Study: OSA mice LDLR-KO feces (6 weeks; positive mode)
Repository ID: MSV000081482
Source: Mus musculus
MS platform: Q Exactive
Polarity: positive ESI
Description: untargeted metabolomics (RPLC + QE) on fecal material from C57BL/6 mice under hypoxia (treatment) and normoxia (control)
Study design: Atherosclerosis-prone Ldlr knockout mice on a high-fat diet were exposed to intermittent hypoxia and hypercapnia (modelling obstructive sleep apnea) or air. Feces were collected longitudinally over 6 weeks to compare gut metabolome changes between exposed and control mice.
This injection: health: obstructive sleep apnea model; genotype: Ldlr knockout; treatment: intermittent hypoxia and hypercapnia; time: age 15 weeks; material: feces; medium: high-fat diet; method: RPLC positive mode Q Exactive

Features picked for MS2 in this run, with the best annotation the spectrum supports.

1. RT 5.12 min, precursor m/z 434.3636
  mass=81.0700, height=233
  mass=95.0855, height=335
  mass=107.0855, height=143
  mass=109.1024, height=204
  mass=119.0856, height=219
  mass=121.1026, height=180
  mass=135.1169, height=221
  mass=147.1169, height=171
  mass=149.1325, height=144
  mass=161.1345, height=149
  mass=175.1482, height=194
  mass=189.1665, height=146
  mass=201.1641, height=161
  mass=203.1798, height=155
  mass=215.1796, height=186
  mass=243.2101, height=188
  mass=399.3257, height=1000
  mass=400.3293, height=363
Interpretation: Ion formula C27H48NO3+; adduct and structure open. Likely class: Steroids and steroid derivatives.
Annotated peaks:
  81.0700 C6H9+
  95.0855 C7H11+
  107.0855 C8H11+
  119.0856 C9H11+
  135.1169 C10H15+
  147.1169 C11H15+
  149.1325 C11H17+
  175.1482 C13H19+
  201.1641 C15H21+
  203.1798 C15H23+
  215.1796 C16H23+
  243.2101 C18H27+
  399.3257 C27H43O2+
Candidates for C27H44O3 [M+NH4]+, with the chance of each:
  3-hydroxy-5-cholestenoic acid, CC(CCCC(C)C1CCC2C3CC=C4CC(O)CCC4(C)C3CCC12C)C(=O)O: 30%
  not listed: 70%

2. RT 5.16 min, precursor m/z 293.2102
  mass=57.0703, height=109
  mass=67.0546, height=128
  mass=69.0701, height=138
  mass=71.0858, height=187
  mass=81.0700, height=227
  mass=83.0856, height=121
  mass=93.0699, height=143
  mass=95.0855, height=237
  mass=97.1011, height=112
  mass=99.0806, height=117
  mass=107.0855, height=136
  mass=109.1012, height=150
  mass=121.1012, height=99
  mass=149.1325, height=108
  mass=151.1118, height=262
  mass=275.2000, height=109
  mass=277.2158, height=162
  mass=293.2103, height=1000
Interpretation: Best ion formula, uncertain: C18H29O3+.
Annotated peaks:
  57.0703 C4H9+
  67.0546 C5H7+
  69.0701 C5H9+
  71.0858 C5H11+
  81.0700 C6H9+
  83.0856 C6H11+
  93.0699 C7H9+
  95.0855 C7H11+
  97.1011 C7H13+
  99.0806 C6H11O+
  107.0855 C8H11+
  109.1012 C8H13+
  121.1012 C9H13+
  149.1325 C11H17+
  151.1118 C10H15O+
  275.2000 C18H27O2+
  293.2103 C18H29O3+ (precursor)

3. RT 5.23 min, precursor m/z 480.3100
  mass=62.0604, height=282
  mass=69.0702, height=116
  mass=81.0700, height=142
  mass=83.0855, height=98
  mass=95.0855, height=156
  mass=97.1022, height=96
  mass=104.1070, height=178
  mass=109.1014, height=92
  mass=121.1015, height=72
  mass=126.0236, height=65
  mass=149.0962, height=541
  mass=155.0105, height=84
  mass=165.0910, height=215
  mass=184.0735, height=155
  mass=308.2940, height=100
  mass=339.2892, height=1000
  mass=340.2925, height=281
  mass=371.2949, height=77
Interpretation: Ion formula C23H47NO7P+; adduct and structure open. Likely class: Glycerophospholipids.
Annotated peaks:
  62.0604 C2H8NO+
  69.0702 C5H9+
  81.0700 C6H9+
  83.0855 C6H11+
  95.0855 C7H11+
  97.1022 C7H13+
  104.1070 C5H14NO+
  109.1014 C8H13+
  121.1015 C9H13+
  149.0962 C10H13O+
  155.0105 C3H8O5P+
  165.0910 C10H13O2+
  184.0735 C5H15NO4P+
  308.2940 C20H38NO+
  339.2892 C21H39O3+

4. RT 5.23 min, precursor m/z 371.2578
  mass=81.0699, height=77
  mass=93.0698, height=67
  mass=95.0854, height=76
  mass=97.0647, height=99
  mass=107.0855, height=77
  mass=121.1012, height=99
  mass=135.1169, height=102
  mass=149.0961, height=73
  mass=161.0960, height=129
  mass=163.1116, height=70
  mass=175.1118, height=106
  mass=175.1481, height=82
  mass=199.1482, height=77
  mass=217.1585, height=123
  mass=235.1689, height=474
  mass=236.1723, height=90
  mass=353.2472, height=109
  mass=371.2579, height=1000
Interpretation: Ion formula C24H35O3+; adduct and structure open. Likely class: Steroids and steroid derivatives.
Annotated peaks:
  81.0699 C6H9+
  93.0698 C7H9+
  95.0854 C7H11+
  97.0647 C6H9O+
  107.0855 C8H11+
  121.1012 C9H13+
  135.1169 C10H15+
  149.0961 C10H13O+
  161.0960 C11H13O+
  163.1116 C11H15O+
  175.1118 C12H15O+
  175.1481 C13H19+
  199.1482 C15H19+
  217.1585 C15H21O+
  235.1689 C15H23O2+
  353.2472 C24H33O2+
  371.2579 C24H35O3+ (precursor)

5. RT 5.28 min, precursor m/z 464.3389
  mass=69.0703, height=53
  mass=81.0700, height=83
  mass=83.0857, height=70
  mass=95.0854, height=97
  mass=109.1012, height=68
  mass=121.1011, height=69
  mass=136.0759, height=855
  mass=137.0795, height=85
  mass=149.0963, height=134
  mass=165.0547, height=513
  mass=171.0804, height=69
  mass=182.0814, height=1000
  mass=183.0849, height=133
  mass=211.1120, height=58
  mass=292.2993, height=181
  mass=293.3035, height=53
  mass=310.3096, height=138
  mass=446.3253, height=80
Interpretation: C27H46NO5+; most likely C27H45NO5 as [M+H]+. No structure assigned. Likely class: Carboxylic acids and derivatives.
Annotated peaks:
  69.0703 C5H9+
  81.0700 C6H9+
  83.0857 C6H11+
  95.0854 C7H11+
  109.1012 C8H13+
  121.1011 C9H13+
  136.0759 C8H10NO+
  149.0963 C10H13O+
  165.0547 C9H9O3+
  171.0804 C12H11O+
  182.0814 C9H12NO3+
  211.1120 C15H15O+
  292.2993 C20H38N+
  310.3096 C20H40NO+
  446.3253 C27H44NO4+
Candidates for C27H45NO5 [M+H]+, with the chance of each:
  CCCCCCC(O)CCCCCCCCCCC(=O)NC(Cc1ccc(O)cc1)C(=O)O (in silico): 6%
  CCCCCCCCCCCCCCCC(O)CC(=O)NC(Cc1ccc(O)cc1)C(=O)O (in silico): 4%
  not listed: 90%

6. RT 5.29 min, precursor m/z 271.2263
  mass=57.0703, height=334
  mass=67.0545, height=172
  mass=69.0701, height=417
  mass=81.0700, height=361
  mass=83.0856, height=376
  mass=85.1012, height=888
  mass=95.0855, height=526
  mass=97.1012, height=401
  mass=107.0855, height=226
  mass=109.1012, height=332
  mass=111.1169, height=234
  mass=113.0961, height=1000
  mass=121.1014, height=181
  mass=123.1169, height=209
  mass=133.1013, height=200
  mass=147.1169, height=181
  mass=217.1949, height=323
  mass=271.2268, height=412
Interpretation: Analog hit: FA 18:1;O2 | [M+H-H2O]+ | delta -26.0157 | -C2H2. Ion formula C16H31O3+. The formula is firmer than the structure.
Annotated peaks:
  57.0703 C4H9+
  67.0545 C5H7+
  69.0701 C5H9+
  81.0700 C6H9+
  83.0856 C6H11+
  85.1012 C6H13+
  95.0855 C7H11+
  97.1012 C7H13+
  107.0855 C8H11+
  109.1012 C8H13+
  111.1169 C8H15+
  113.0961 C7H13O+
  121.1014 C9H13+
  123.1169 C9H15+
  133.1013 C10H13+
  147.1169 C11H15+
  217.1949 C16H25+
  271.2268 C16H31O3+ (precursor)

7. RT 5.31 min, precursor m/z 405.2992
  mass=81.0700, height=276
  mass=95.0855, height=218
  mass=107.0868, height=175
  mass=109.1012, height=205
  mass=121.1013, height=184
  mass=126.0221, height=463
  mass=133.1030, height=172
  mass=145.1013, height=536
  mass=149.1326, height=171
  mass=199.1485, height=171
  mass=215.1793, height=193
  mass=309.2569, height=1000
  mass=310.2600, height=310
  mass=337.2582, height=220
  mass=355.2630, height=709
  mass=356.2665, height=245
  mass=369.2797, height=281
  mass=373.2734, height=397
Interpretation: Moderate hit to methyl (3alpha)-3-hydroxy-12-oxocholan-24-oate, C12(C)C(=O)CC3C(CCC4CC(O)CCC43C)C1CCC2C(C)CCC(=O)OC; C25H40O4 as [M+H]+. The formula is firmer than the structure. Class: Steroids and steroid derivatives.
Annotated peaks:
  81.0700 C6H9+
  95.0855 C7H11+
  109.1012 C8H13+
  121.1013 C9H13+
  145.1013 C11H13+
  149.1326 C11H17+
  199.1485 C15H19+
  215.1793 C16H23+
  309.2569 C23H33+
  355.2630 C24H35O2+
  369.2797 C25H37O2+
  373.2734 C24H37O3+

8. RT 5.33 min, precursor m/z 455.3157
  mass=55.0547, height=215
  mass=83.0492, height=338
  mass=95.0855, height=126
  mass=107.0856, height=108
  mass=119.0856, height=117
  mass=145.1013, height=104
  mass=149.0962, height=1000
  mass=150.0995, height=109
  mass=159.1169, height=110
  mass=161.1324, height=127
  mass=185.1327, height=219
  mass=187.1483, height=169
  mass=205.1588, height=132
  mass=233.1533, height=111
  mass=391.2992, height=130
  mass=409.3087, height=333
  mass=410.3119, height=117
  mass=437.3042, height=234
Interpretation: Ion formula C29H43O4+; adduct and structure open.
Annotated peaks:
  55.0547 C4H7+
  83.0492 C5H7O+
  95.0855 C7H11+
  107.0856 C8H11+
  119.0856 C9H11+
  145.1013 C11H13+
  149.0962 C10H13O+
  159.1169 C12H15+
  161.1324 C12H17+
  185.1327 C14H17+
  187.1483 C14H19+
  205.1588 C14H21O+
  233.1533 C15H21O2+
  391.2992 C28H39O+
  409.3087 C28H41O2+
  437.3042 C29H41O3+

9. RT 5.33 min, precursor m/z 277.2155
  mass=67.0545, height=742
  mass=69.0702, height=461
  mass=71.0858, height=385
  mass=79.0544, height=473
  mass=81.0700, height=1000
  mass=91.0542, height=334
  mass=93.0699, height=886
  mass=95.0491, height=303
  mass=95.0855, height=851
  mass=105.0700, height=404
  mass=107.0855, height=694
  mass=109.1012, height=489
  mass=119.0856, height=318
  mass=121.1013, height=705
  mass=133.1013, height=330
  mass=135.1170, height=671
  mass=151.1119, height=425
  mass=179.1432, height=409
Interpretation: Unassigned.

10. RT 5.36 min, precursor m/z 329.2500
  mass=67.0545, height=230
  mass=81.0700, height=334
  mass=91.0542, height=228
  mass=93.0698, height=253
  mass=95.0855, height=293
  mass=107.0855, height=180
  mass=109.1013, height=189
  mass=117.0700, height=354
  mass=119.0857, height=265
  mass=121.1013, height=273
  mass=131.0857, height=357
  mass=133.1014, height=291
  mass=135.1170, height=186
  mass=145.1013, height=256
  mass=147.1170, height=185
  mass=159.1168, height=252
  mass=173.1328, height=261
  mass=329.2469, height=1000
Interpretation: Ion formula C22H33O2+; adduct and structure open.
Annotated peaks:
  67.0545 C5H7+
  81.0700 C6H9+
  91.0542 C7H7+
  93.0698 C7H9+
  95.0855 C7H11+
  107.0855 C8H11+
  109.1013 C8H13+
  117.0700 C9H9+
  119.0857 C9H11+
  121.1013 C9H13+
  131.0857 C10H11+
  133.1014 C10H13+
  135.1170 C10H15+
  145.1013 C11H13+
  147.1170 C11H15+
  159.1168 C12H15+
  173.1328 C13H17+
  329.2469 C22H33O2+ (precursor)

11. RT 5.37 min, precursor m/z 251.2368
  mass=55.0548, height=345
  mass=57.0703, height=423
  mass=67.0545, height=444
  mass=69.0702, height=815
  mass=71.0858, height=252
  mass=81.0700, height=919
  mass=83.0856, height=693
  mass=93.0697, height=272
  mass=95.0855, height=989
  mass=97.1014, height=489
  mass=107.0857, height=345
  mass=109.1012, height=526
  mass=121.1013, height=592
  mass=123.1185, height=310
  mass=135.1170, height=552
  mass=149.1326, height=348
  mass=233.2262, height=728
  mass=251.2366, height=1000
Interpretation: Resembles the [M+H-H2O]+ spectrum of FA 18:1 (m/z 265.2526); the precursor differs by -CH2. That gives C17H31O+.
Annotated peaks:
  55.0548 C4H7+
  57.0703 C4H9+
  67.0545 C5H7+
  69.0702 C5H9+
  71.0858 C5H11+
  81.0700 C6H9+
  83.0856 C6H11+
  93.0697 C7H9+
  95.0855 C7H11+
  97.1014 C7H13+
  107.0857 C8H11+
  109.1012 C8H13+
  121.1013 C9H13+
  135.1170 C10H15+
  149.1326 C11H17+
  233.2262 C17H29+
  251.2366 C17H31O+ (precursor)

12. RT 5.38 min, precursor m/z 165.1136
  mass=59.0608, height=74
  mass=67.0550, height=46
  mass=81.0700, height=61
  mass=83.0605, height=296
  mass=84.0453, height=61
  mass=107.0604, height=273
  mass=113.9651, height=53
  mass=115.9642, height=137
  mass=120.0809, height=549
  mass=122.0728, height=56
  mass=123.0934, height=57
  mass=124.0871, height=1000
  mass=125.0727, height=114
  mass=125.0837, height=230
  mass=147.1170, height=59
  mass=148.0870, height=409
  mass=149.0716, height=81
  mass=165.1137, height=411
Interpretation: Ion formula C8H13N4+; adduct and structure open.
Annotated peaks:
  59.0608 C2H7N2+
  67.0550 C5H7+
  81.0700 C6H9+
  83.0605 C4H7N2+
  107.0604 C6H7N2+
  124.0871 C6H10N3+
  148.0870 C8H10N3+
  165.1137 C8H13N4+ (precursor)

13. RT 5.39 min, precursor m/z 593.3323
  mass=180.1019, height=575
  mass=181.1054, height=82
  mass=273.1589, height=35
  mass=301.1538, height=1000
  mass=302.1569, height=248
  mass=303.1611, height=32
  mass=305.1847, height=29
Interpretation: Ion formula C33H45N4O6+; adduct and structure open. Likely class: Tetrapyrroles and derivatives.
Annotated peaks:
  180.1019 C10H14NO2+
  301.1538 C17H21N2O3+

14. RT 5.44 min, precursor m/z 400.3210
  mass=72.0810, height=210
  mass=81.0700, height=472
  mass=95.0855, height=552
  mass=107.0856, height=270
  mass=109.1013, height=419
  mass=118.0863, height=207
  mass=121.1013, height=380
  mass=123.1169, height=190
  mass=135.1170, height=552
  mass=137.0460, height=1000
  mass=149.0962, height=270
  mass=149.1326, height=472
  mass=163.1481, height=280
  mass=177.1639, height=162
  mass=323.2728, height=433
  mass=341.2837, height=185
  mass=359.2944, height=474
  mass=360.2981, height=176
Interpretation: Best ion formula, uncertain: C26H42NO2+.
Annotated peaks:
  72.0810 C4H10N+
  81.0700 C6H9+
  95.0855 C7H11+
  107.0856 C8H11+
  109.1013 C8H13+
  118.0863 C5H12NO2+
  121.1013 C9H13+
  123.1169 C9H15+
  135.1170 C10H15+
  137.0460 C7H7NO2+•
  149.0962 C10H13O+
  149.1326 C11H17+
  163.1481 C12H19+
  177.1639 C13H21+
  323.2728 C24H35+
  341.2837 C24H37O+
  359.2944 C24H39O2+

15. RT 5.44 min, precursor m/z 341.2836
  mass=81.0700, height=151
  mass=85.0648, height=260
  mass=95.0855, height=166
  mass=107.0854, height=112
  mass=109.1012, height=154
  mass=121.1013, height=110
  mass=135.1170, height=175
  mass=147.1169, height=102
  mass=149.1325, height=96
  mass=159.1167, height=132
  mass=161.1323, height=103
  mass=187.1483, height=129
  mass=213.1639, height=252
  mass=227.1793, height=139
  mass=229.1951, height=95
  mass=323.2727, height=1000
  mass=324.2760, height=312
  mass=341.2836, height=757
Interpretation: Ion formula C24H37O+; adduct and structure open. Likely class: Steroids and steroid derivatives.
Annotated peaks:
  81.0700 C6H9+
  85.0648 C5H9O+
  95.0855 C7H11+
  107.0854 C8H11+
  109.1012 C8H13+
  121.1013 C9H13+
  135.1170 C10H15+
  147.1169 C11H15+
  149.1325 C11H17+
  159.1167 C12H15+
  161.1323 C12H17+
  187.1483 C14H19+
  213.1639 C16H21+
  227.1793 C17H23+
  229.1951 C17H25+
  323.2727 C24H35+
  341.2836 C24H37O+ (precursor)

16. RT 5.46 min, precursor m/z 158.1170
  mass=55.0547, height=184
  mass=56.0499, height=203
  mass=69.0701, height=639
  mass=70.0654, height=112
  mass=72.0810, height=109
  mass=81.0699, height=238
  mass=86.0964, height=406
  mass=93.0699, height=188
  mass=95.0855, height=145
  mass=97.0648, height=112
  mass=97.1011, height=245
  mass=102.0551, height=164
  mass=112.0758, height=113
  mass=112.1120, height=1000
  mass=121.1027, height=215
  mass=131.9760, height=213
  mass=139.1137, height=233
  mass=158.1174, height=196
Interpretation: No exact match. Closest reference: 4S-Hydroxy-2E-nonenal, CCCCCC(O)C=CC=O ([M+H]+ 157.1223), shifted by +0.9952 (+N -CH). That gives C8H15NO2 ([M+H]+). The link is tentative.
Annotated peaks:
  55.0547 C4H7+
  56.0499 C3H6N+
  69.0701 C5H9+
  70.0654 C4H8N+
  72.0810 C4H10N+
  81.0699 C6H9+
  86.0964 C5H12N+
  93.0699 C7H9+
  95.0855 C7H11+
  97.0648 C6H9O+
  97.1011 C7H13+
  102.0551 C4H8NO2+
  112.0758 C6H10NO+
  112.1120 C7H14N+
  158.1174 C8H16NO2+ (precursor)

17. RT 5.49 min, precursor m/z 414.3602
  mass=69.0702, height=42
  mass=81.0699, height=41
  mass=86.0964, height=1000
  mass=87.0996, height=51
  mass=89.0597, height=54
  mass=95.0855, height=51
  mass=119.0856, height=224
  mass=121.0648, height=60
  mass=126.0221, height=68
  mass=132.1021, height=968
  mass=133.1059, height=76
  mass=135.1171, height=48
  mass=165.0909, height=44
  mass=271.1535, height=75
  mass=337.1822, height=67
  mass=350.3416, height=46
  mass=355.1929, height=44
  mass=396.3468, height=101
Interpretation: Ion formula C24H48NO4+; adduct and structure open. Likely class: Carboxylic acids and derivatives.
Annotated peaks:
  69.0702 C5H9+
  81.0699 C6H9+
  86.0964 C5H12N+
  95.0855 C7H11+
  119.0856 C9H11+
  121.0648 C8H9O+
  132.1021 C6H14NO2+
  135.1171 C10H15+
  165.0909 C10H13O2+
  350.3416 C23H44NO+
  396.3468 C24H46NO3+

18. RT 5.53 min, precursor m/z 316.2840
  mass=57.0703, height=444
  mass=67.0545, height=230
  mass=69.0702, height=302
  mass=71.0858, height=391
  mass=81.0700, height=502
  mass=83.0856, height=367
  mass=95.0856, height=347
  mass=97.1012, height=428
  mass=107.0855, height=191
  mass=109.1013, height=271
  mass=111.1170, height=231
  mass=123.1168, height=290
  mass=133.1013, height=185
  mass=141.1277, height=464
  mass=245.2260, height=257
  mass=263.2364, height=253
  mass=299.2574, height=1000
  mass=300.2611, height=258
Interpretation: C18H38NO3+; most likely C18H34O3 as [M+NH4]+. No structure assigned. Likely class: Fatty Acyls.
Annotated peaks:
  57.0703 C4H9+
  67.0545 C5H7+
  69.0702 C5H9+
  71.0858 C5H11+
  81.0700 C6H9+
  83.0856 C6H11+
  95.0856 C7H11+
  97.1012 C7H13+
  107.0855 C8H11+
  109.1013 C8H13+
  111.1170 C8H15+
  123.1168 C9H15+
  133.1013 C10H13+
  141.1277 C9H17O+
  245.2260 C18H29+
  263.2364 C18H31O+
  299.2574 C18H35O3+
Candidates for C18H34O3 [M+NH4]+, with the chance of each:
  10-Oxooctadecanoic acid, CCCCCCCCC(=O)CCCCCCCCC(=O)O: 30%
  FA 18:1+1O, CCCCCCCCC1OC1CCCCCCCC(=O)O: 11%
  not listed: 59%

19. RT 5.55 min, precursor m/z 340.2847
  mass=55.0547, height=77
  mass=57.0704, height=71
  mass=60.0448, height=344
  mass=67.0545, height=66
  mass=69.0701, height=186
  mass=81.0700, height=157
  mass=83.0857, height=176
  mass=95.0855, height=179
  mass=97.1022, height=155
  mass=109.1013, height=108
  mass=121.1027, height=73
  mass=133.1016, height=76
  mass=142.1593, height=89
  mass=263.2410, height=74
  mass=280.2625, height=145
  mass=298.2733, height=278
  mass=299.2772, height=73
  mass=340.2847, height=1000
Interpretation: C20H38NO3+; most likely C20H37NO3 as [M+H]+. No structure assigned. Likely class: Fatty Acyls.
Annotated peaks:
  55.0547 C4H7+
  57.0704 C4H9+
  60.0448 C2H6NO+
  67.0545 C5H7+
  69.0701 C5H9+
  81.0700 C6H9+
  83.0857 C6H11+
  95.0855 C7H11+
  97.1022 C7H13+
  109.1013 C8H13+
  133.1016 C10H13+
  142.1593 C9H20N+
  280.2625 C18H34NO+
  298.2733 C18H36NO2+
  340.2847 C20H38NO3+ (precursor)

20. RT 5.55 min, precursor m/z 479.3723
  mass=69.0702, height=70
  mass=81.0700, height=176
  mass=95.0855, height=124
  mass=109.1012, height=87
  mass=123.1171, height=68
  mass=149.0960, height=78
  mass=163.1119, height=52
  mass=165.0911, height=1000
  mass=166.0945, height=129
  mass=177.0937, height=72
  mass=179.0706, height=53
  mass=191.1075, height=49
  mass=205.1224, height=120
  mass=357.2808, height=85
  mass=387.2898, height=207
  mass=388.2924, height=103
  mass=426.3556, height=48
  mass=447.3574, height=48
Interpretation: C29H51O5+; most likely C29H50O5 as [M+H]+. No structure assigned. Likely class: Prenol lipids.
Annotated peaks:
  69.0702 C5H9+
  81.0700 C6H9+
  95.0855 C7H11+
  109.1012 C8H13+
  123.1171 C9H15+
  149.0960 C10H13O+
  163.1119 C11H15O+
  165.0911 C10H13O2+
  179.0706 C10H11O3+
  191.1075 C12H15O2+
  205.1224 C13H17O2+
Candidates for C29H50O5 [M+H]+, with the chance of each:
  Cc1c(C)c2c(c(C)c1O)CCC(C)(CCCC(C)CCCC(C)(O)CCC(O)C(C)(C)O)O2: 30%
  CCC(O)C(O)CCC(C)(O)CCCC(C)CCCC1(C)CCc2c(C)c(O)c(C)c(C)c2O1: 6%
  Cc1c(C)c2c(c(C)c1O)CCC(C)(CCCC(CO)CCCC(CO)CCCC(C)CO)O2: 5%
  not listed: 59%

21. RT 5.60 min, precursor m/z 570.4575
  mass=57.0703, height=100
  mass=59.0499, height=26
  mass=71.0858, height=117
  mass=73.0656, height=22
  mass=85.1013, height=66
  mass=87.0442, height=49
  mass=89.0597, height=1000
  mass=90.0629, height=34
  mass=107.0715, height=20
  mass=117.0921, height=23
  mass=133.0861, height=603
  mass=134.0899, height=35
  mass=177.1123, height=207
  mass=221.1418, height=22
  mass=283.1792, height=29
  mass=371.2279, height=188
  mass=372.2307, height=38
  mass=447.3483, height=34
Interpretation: C29H64NO9+; most likely C29H60O9 as [M+NH4]+. No structure assigned.
Annotated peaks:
  57.0703 C4H9+
  71.0858 C5H11+
  85.1013 C6H13+
  87.0442 C4H7O2+
  89.0597 C4H9O2+
  133.0861 C6H13O3+
  177.1123 C8H17O4+
  371.2279 C16H35O9+
Candidates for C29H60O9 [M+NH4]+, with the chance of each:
  CCCCCCCCCCCC(C)OCCOCCOCCOCCOCCOCCOCCOCCO: 26%
  CCCCCCCCCCCCCOCCOCCOCCOCCOCCOCCOCCOCCO: 14%
  CCCCCCCCCCC(CC)OCCOCCOCCOCCOCCOCCOCCOCCO (in silico): 4%
  CCCCCCC(CCCCCC)OCCOCCOCCOCCOCCOCCOCCOCCO (in silico): 3%
  not listed: 53%

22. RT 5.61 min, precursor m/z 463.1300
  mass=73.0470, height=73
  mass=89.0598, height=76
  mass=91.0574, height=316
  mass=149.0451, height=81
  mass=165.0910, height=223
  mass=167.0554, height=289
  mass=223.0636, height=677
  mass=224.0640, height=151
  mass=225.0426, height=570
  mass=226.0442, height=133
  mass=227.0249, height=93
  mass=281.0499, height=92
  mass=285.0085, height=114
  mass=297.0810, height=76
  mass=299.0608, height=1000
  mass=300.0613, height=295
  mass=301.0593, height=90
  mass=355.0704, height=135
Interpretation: Ion formula C23H22F3N2O3S+; adduct and structure open.
Annotated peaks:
  91.0574 C4H11S+
  285.0085 C12H6F3NO2S+•
  297.0810 C20H10FN2+

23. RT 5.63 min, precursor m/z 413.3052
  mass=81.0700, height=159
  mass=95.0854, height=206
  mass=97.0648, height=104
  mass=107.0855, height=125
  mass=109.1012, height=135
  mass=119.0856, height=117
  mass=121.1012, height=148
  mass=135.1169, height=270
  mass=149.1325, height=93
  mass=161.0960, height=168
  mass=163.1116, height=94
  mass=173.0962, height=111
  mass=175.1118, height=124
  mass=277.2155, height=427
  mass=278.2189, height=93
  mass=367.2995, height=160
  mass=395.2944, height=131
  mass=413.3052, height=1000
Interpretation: Level 3: related to the [M+H]+ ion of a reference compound, CC(CCC(=O)O)C1CCC2C3=CC=C4CC(=O)CCC4(C)C3CCC21C, with +C3H6 (+42.0470 Da). Ion C27H41O3+, neutral C27H40O3. The link is tentative.
Annotated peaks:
  95.0854 C7H11+
  97.0648 C6H9O+
  107.0855 C8H11+
  119.0856 C9H11+
  121.1012 C9H13+
  135.1169 C10H15+
  149.1325 C11H17+
  161.0960 C11H13O+
  163.1116 C11H15O+
  173.0962 C12H13O+
  175.1118 C12H15O+
  277.2155 C18H29O2+
  395.2944 C27H39O2+
  413.3052 C27H41O3+ (precursor)

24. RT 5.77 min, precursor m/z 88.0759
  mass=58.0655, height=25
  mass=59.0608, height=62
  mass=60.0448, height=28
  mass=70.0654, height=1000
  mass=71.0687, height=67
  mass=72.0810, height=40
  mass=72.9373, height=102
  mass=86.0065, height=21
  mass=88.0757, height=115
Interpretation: C4H10NO+; most likely C4H9NO as [M+H]+. No structure assigned.
Annotated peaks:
  70.0654 C4H8N+
  88.0757 C4H10NO+ (precursor)
Candidates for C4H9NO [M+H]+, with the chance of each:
  4-Aminobutanal, NCCCC=O: 12%
  not listed: 88%

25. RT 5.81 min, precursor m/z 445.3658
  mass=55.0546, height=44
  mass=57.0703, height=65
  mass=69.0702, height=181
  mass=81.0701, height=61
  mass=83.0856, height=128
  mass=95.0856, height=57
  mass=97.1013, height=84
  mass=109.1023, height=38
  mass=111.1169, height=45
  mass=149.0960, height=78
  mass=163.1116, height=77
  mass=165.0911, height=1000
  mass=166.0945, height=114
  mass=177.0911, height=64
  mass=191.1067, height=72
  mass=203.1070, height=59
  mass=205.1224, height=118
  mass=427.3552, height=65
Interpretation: Ion formula C29H49O3+; adduct and structure open. Likely class: Prenol lipids.
Annotated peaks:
  55.0546 C4H7+
  57.0703 C4H9+
  69.0702 C5H9+
  81.0701 C6H9+
  83.0856 C6H11+
  95.0856 C7H11+
  97.1013 C7H13+
  111.1169 C8H15+
  149.0960 C10H13O+
  163.1116 C11H15O+
  165.0911 C10H13O2+
  177.0911 C11H13O2+
  191.1067 C12H15O2+
  203.1070 C13H15O2+
  205.1224 C13H17O2+
  427.3552 C29H47O2+

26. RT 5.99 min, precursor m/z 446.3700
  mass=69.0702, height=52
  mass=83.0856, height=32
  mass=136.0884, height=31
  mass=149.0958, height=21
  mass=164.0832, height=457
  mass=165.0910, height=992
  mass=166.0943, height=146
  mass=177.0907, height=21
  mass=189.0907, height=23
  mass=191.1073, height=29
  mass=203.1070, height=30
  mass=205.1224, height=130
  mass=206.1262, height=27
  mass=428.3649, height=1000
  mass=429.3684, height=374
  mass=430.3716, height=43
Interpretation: Unassigned.

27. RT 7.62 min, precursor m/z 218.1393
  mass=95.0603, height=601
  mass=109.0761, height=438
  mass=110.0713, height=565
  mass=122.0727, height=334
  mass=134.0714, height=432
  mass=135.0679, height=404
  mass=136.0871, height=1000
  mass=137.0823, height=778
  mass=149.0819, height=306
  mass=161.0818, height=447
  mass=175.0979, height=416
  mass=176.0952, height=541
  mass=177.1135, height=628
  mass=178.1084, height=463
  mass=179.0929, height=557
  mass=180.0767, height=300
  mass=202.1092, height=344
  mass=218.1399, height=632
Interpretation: Ion formula C11H16N5+; adduct and structure open.
Annotated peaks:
  95.0603 C5H7N2+
  109.0761 C6H9N2+
  110.0713 C5H8N3+
  134.0714 C7H8N3+
  136.0871 C7H10N3+
  137.0823 C6H9N4+
  149.0819 C7H9N4+
  161.0818 C8H9N4+
  175.0979 C9H11N4+
  178.1084 C8H12N5+
  202.1092 C10H12N5+
  218.1399 C11H16N5+ (precursor)

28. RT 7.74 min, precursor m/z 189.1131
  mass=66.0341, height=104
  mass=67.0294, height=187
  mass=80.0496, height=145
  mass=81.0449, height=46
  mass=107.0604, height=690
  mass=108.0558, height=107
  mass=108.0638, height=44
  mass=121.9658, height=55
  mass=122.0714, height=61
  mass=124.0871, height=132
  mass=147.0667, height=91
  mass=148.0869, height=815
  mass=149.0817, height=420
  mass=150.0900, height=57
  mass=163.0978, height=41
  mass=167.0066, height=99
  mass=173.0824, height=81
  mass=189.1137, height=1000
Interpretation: Ion formula C10H13N4+; adduct and structure open. May be an in-source fragment.
Annotated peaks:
  66.0341 C4H4N+
  67.0294 C3H3N2+
  80.0496 C5H6N+
  81.0449 C4H5N2+
  107.0604 C6H7N2+
  108.0558 C5H6N3+
  122.0714 C6H8N3+
  124.0871 C6H10N3+
  147.0667 C7H7N4+
  148.0869 C8H10N3+
  149.0817 C7H9N4+
  163.0978 C8H11N4+
  173.0824 C9H9N4+
  189.1137 C10H13N4+ (precursor)

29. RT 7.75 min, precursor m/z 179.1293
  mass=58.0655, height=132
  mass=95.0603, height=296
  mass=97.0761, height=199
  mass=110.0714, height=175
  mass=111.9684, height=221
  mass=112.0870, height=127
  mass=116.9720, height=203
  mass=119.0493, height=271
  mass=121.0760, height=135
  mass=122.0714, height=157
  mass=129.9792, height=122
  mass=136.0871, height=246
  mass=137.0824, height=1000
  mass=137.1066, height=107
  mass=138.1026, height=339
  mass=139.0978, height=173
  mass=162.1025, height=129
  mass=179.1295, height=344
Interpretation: Ion formula C9H15N4+; adduct and structure open.
Annotated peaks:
  58.0655 C3H8N+
  95.0603 C5H7N2+
  97.0761 C5H9N2+
  110.0714 C5H8N3+
  112.0870 C5H10N3+
  121.0760 C7H9N2+
  122.0714 C6H8N3+
  136.0871 C7H10N3+
  137.0824 C6H9N4+
  137.1066 C8H13N2+
  138.1026 C7H12N3+
  139.0978 C6H11N4+
  162.1025 C9H12N3+
  179.1295 C9H15N4+ (precursor)

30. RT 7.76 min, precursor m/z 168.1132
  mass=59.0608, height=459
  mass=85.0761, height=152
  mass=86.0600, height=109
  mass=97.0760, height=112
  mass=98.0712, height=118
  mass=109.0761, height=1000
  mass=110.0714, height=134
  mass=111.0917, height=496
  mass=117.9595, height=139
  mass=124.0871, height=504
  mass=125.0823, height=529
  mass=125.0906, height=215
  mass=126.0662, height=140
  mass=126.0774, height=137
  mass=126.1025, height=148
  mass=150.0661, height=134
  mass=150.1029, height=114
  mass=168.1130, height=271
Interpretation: Ion formula C8H14N3O+; adduct and structure open.
Annotated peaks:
  59.0608 C2H7N2+
  85.0761 C4H9N2+
  86.0600 C4H8NO+
  97.0760 C5H9N2+
  98.0712 C4H8N3+
  109.0761 C6H9N2+
  110.0714 C5H8N3+
  111.0917 C6H11N2+
  124.0871 C6H10N3+
  126.0662 C5H8N3O+
  126.1025 C6H12N3+
  150.1029 C8H12N3+
  168.1130 C8H14N3O+ (precursor)

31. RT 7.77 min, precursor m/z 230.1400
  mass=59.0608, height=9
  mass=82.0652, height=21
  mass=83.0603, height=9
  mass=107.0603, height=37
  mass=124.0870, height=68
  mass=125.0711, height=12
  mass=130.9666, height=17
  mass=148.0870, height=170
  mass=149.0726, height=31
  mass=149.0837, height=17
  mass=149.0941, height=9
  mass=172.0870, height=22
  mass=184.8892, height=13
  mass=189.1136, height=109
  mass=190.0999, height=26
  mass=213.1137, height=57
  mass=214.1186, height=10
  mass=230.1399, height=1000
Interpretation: Ion formula C12H16N5+; adduct and structure open. Likely class: Diazines.
Annotated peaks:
  59.0608 C2H7N2+
  82.0652 C5H8N+
  83.0603 C4H7N2+
  107.0603 C6H7N2+
  124.0870 C6H10N3+
  148.0870 C8H10N3+
  172.0870 C10H10N3+
  189.1136 C10H13N4+
  213.1137 C12H13N4+
  230.1399 C12H16N5+ (precursor)
